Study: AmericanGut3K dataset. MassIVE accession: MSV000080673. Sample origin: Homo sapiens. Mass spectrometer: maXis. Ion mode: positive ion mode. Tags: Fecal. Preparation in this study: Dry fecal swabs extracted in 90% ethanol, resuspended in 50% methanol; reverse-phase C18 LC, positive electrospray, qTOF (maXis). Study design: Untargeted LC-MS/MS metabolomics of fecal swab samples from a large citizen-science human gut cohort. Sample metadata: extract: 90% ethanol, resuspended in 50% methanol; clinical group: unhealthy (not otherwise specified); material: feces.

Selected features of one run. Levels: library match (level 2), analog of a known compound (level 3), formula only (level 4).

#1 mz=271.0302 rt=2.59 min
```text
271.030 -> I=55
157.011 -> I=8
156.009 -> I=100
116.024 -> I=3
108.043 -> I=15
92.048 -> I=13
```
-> Neutral formula C9H10N4O2S2 ([M+H]+); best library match sulfamethizole, SMILES n1nc(NS(=O)(=O)c2ccc(N)cc2)sc1C. Stereochemistry is not determined.
Peaks: 271.030: precursor; 156.009: C4H4N4OS+•; 108.043: C4H4N4+•

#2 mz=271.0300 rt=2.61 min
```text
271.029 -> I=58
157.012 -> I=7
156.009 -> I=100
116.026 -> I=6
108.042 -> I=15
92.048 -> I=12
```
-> C9H10N4O2S2, seen as [M+H]+. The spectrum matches sulfamethizole, Cc1nnc(NS(=O)(=O)c2ccc(N)cc2)s1 (MSI level 2).
Peaks: 271.029: precursor; 156.009: C4H4N4OS+•; 108.042: C4H4N4+•

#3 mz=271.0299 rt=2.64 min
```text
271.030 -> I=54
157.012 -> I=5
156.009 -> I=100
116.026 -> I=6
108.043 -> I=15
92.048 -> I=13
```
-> [M+H]+, C9H10N4O2S2, c1cc(N)ccc1S(=O)(=O)Nc1nnc(C)s1, sulfamethizole [level 2].
Peaks: 271.030: precursor; 156.009: C4H4N4OS+•; 108.043: C4H4N4+•

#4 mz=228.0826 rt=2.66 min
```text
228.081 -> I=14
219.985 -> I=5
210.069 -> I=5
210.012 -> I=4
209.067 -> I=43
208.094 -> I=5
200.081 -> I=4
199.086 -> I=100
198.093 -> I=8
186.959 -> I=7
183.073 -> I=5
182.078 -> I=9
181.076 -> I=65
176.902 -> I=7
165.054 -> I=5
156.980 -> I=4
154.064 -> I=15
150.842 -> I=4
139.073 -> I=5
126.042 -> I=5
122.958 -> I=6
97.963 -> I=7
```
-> No confident match or formula.

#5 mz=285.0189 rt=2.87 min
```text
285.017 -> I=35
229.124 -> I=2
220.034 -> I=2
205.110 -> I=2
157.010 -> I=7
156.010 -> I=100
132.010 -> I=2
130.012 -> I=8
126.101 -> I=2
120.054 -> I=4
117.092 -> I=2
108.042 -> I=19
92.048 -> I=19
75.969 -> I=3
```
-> Level 2: Sulfachloropyridazine | C10H9ClN4O2S | [M+H]+ | Nc1ccc(S(=O)(=O)Nc2ccc(Cl)nn2)cc1.
Peaks: 285.017: precursor; 156.010: C4H4N4OS+•; 108.042: C4H4N4+•; 92.048: C6H6N+ (*c1ccc(N)cc1)
